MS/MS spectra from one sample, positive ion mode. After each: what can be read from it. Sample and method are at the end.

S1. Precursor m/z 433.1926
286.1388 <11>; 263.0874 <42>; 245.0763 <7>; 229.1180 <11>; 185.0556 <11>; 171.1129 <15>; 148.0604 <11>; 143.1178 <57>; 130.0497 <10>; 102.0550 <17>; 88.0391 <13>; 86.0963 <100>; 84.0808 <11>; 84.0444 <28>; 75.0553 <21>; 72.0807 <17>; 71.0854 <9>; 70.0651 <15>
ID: Ion C17H29N4O9+, likely [M+H]+ of C17H28N4O9; structure open. Likely class: Polypeptides. Confidence 0.97. It comes off at 138 s.
Fragment ions: m/z 286.1388 C12H20N3O5+ | m/z 263.0874 C9H15N2O7+ | m/z 245.0763 C9H13N2O6+ | m/z 229.1180 C10H17N2O4+ | m/z 185.0556 C7H9N2O4+ | m/z 171.1129 C8H15N2O2+ | m/z 148.0604 C5H10NO4+ | m/z 143.1178 C7H15N2O+ | m/z 130.0497 C5H8NO3+ | m/z 102.0550 C4H8NO2+ | m/z 88.0391 C3H6NO2+ | m/z 86.0963 C5H12N+ | m/z 84.0808 C5H10N+ | m/z 84.0444 C4H6NO+ | m/z 75.0553 C2H7N2O+ | m/z 72.0807 C4H10N+ | m/z 71.0854 C5H11+ | m/z 70.0651 C4H8N+

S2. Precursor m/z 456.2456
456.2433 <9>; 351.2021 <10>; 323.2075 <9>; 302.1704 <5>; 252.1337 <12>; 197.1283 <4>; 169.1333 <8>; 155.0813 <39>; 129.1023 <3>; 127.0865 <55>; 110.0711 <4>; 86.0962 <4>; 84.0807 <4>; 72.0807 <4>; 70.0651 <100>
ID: Ion C20H34N5O7+, likely [M+H]+ of C20H33N5O7; structure open. Likely class: Polypeptides. Confidence 1.00. It comes off at 182 s.
Candidates for C20H33N5O7 [M+H]+, with the chance of each: CC(C)C(NC(=O)C1CCCN1C(=O)C1CCCN1C(=O)CN)C(=O)NC(CO)C(=O)O (in silico) (0.22) | something else (0.78)
Fragment ions: m/z 456.2433 C20H34N5O7+ precursor | m/z 351.2021 C17H27N4O4+ | m/z 323.2075 C16H27N4O3+ | m/z 302.1704 C13H24N3O5+ | m/z 252.1337 C12H18N3O3+ | m/z 169.1333 C9H17N2O+ | m/z 155.0813 C7H11N2O2+ | m/z 127.0865 C6H11N2O+ | m/z 110.0711 C5H8N3+ | m/z 84.0807 C5H10N+ | m/z 72.0807 C4H10N+ | m/z 70.0651 C4H8N+

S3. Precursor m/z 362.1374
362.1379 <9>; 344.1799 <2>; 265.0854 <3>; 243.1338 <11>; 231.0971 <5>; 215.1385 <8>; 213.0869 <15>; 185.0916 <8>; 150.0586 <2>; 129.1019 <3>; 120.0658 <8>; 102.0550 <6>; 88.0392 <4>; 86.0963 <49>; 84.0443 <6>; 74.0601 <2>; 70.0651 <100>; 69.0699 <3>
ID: Ion C14H24N3O6S+, likely [M+H]+ of C14H23N3O6S; structure open. Confidence 0.98. It comes off at 145 s.
Candidates for C14H23N3O6S [M+H]+, with the chance of each: Pro-Asp-Met, CSCCC(NC(=O)C(CC(=O)O)NC(=O)C1CCCN1)C(=O)O (0.50) | something else (0.50)
Fragment ions: m/z 362.1379 C14H24N3O6S+ precursor | m/z 243.1338 C11H19N2O4+ | m/z 231.0971 C9H15N2O5+ | m/z 215.1385 C10H19N2O3+ | m/z 213.0869 C9H13N2O4+ | m/z 185.0916 C8H13N2O3+ | m/z 120.0658 C4H10NO3+ | m/z 102.0550 C4H8NO2+ | m/z 86.0963 C5H12N+ | m/z 84.0443 C4H6NO+ | m/z 70.0651 C4H8N+

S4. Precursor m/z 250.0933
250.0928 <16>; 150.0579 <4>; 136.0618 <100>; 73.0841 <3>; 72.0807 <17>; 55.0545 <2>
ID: Best ion formula, uncertain: C10H12N5O3+. Confidence 0.73. It comes off at 89 s.
Candidates for C10H11N5O3 [M+H]+, with the chance of each: Nc1ncnc2c1ncn2C1OC(CO)C2OC21 (0.11) | Nc1ncnc2c1ncn2C1OC(CO)=CC1O (0.11) | Nc1ncnc2c1ncn2C1C=C(O)C(CO)O1 (in silico) (0.06) | something else (0.72)
Fragment ions: m/z 250.0928 C10H12N5O3+ precursor | m/z 136.0618 C5H6N5+

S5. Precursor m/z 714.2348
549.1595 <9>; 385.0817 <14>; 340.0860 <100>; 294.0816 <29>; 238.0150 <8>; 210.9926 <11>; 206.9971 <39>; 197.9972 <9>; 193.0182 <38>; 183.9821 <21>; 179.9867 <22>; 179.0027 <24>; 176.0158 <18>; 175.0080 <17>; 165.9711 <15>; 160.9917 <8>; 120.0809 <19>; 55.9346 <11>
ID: Unassigned. It comes off at 102 s.

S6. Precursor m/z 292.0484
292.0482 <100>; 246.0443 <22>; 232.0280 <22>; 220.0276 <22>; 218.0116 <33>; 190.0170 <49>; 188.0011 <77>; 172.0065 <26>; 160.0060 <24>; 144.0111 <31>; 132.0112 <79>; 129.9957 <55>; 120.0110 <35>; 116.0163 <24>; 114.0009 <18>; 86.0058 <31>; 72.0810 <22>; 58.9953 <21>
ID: Best ion formula, uncertain: C10H14NO7S+. Likely class: Carboxylic acids and derivatives. Confidence 0.89. It comes off at 80 s.
Fragment ions: m/z 292.0482 C10H14NO7S+ precursor | m/z 232.0280 C8H10NO5S+ (C2H4O2 lost) | m/z 220.0276 C7H10NO5S+ (C3H4O2 lost) | m/z 218.0116 C7H8NO5S+ (C3H6O2 lost) | m/z 190.0170 C6H8NO4S+ | m/z 188.0011 C6H6NO4S+ | m/z 172.0065 C6H6NO3S+ | m/z 160.0060 C5H6NO3S+ | m/z 144.0111 C5H6NO2S+ | m/z 132.0112 C4H6NO2S+ | m/z 129.9957 C4H4NO2S+ | m/z 120.0110 C3H6NO2S+ | m/z 116.0163 C4H6NOS+ | m/z 114.0009 C4H4NOS+ | m/z 86.0058 C3H4NS+ | m/z 72.0810 C4H10N+ | m/z 58.9953 C2H3S+

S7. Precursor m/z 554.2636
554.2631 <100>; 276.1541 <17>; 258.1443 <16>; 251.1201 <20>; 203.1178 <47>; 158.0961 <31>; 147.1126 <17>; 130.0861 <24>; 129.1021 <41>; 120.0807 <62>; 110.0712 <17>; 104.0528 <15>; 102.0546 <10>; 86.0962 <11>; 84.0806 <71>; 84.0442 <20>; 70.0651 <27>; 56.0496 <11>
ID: Ion C25H40N5O7S+, likely [M+H]+ of C25H39N5O7S; structure open. Likely class: Polypeptides. Confidence 1.00. It comes off at 178 s.
Candidates for C25H39N5O7S [M+H]+, with the chance of each: CSCCC(NC(=O)C(N)Cc1ccccc1)C(=O)NC(CCC(=O)O)C(=O)NC(CCCCN)C(=O)O (in silico) (0.21) | something else (0.79)
Fragment ions: m/z 554.2631 C25H40N5O7S+ precursor | m/z 276.1541 C17H24OS+• | m/z 258.1443 C11H20N3O4+ | m/z 203.1178 C12H15N2O+ | m/z 158.0961 C11H12N+ | m/z 147.1126 C6H15N2O2+ | m/z 130.0861 C6H12NO2+ | m/z 129.1021 C6H13N2O+ | m/z 120.0807 C8H10N+ | m/z 110.0712 C5H8N3+ | m/z 104.0528 C4H10NS+ | m/z 102.0546 C4H8NO2+ | m/z 86.0962 C5H12N+ | m/z 84.0806 C5H10N+ | m/z 84.0442 C4H6NO+ | m/z 70.0651 C4H8N+ | m/z 56.0496 C3H6N+

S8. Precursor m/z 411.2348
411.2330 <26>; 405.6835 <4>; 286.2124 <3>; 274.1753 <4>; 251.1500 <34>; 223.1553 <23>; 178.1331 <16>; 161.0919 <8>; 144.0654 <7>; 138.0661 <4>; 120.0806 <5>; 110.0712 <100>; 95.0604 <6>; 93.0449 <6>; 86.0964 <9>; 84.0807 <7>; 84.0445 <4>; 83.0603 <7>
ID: Ion C18H31N6O5+, likely [M+H]+ of C18H30N6O5; structure open. Confidence 0.98. It comes off at 160 s.
Candidates for C18H30N6O5 [M+H]+, with the chance of each: CCC(C)C(NC(=O)C(N)Cc1cnc[nH]1)C(=O)NC(CCC(N)=O)C(=O)OC (in silico) (0.07) | COC(=O)C(CCC(N)=O)NC(=O)C(CC(C)C)NC(=O)C(N)Cc1cnc[nH]1 (in silico) (0.06) | something else (0.87)
Fragment ions: m/z 411.2330 C18H31N6O5+ precursor | m/z 251.1500 C12H19N4O2+ | m/z 223.1553 C11H19N4O+ | m/z 178.1331 C10H16N3+ | m/z 161.0919 C6H13N2O3+ | m/z 144.0654 C6H10NO3+ | m/z 138.0661 C6H8N3O+ | m/z 120.0806 C8H10N+ | m/z 110.0712 C5H8N3+ | m/z 95.0604 C5H7N2+ | m/z 93.0449 C5H5N2+ | m/z 86.0964 C5H12N+ | m/z 84.0807 C5H10N+ | m/z 84.0445 C4H6NO+ | m/z 83.0603 C4H7N2+

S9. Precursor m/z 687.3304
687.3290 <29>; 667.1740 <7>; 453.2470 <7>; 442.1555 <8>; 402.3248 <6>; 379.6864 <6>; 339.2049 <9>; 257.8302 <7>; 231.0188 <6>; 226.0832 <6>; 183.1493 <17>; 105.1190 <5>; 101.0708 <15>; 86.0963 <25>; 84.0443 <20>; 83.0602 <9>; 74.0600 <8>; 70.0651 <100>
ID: Ion C28H47N8O12+, likely [M+H]+ of C28H46N8O12; structure open. Confidence 0.92. It comes off at 114 s.
Fragment ions: m/z 687.3290 C28H47N8O12+ precursor | m/z 442.1555 C17H24N5O9+ | m/z 226.0832 C10H8N7+ | m/z 183.1493 C10H19N2O+ | m/z 101.0708 C4H9N2O+ | m/z 86.0963 C5H12N+ | m/z 84.0443 C4H6NO+ | m/z 83.0602 C4H7N2+ | m/z 74.0600 C3H8NO+ | m/z 70.0651 C4H8N+

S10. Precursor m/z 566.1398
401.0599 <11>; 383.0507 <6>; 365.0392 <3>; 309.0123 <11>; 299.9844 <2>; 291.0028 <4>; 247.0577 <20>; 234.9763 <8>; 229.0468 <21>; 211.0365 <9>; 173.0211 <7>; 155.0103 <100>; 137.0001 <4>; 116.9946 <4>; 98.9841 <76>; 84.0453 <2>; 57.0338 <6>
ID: Unassigned. It comes off at 93 s.

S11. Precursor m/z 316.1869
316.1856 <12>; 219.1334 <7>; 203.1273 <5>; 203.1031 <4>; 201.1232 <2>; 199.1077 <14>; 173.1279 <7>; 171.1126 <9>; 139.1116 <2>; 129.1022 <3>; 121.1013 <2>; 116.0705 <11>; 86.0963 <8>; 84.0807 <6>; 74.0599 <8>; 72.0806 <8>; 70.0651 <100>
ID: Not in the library, but it fragments like Pro-ile (CCC(C)C(NC(=O)C1CCCN1)C(=O)O) offset by +87.0320 = +C3H5NO2. 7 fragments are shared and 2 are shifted. Formula C14H25N3O5, [M+H]+. The link is tentative. It comes off at 178 s.
Fragment ions: m/z 316.1856 C14H26N3O5+ precursor | m/z 219.1334 C9H19N2O4+ (C5H7NO lost) | m/z 203.1031 C8H15N2O4+ | m/z 173.1279 C8H17N2O2+ | m/z 171.1126 C8H15N2O2+ | m/z 129.1022 C6H13N2O+ | m/z 116.0705 C5H10NO2+ | m/z 86.0963 C5H12N+ | m/z 84.0807 C5H10N+ | m/z 72.0806 C4H10N+ | m/z 70.0651 C4H8N+

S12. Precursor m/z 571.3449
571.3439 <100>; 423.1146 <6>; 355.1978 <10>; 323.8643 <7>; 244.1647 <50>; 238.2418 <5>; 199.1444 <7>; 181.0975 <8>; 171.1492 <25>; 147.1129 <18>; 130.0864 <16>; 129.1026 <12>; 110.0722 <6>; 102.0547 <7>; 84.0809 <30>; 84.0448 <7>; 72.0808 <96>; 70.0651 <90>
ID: Ion C26H47N6O8+, likely [M+H]+ of C26H46N6O8; structure open. Likely class: Carboxylic acids and derivatives. Confidence 0.95. It comes off at 131 s.
Candidates for C26H46N6O8 [M+H]+, with the chance of each: CC(C)C(N)C(=O)NC(C(=O)NC(CCC(=O)O)C(=O)N1CCCC1C(=O)NC(CCCCN)C(=O)O)C(C)C (in silico) (0.20) | something else (0.80)
Fragment ions: m/z 571.3439 C26H47N6O8+ precursor | m/z 355.1978 C16H27N4O5+ | m/z 244.1647 C11H22N3O3+ | m/z 199.1444 C10H19N2O2+ | m/z 181.0975 C9H13N2O2+ | m/z 171.1492 C9H19N2O+ | m/z 147.1129 C6H15N2O2+ | m/z 130.0864 C6H12NO2+ | m/z 129.1026 C6H13N2O+ | m/z 102.0547 C4H8NO2+ | m/z 84.0809 C5H10N+ | m/z 84.0448 C4H6NO+ | m/z 72.0808 C4H10N+ | m/z 70.0651 C4H8N+

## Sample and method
Source: Mus musculus
Acquired on: Q Exactive
Sample: material: ileum; extract: 70% methanol
Study: BAAT knockout mouse metabolome
Keywords: Mouse, bile acid, BAAT
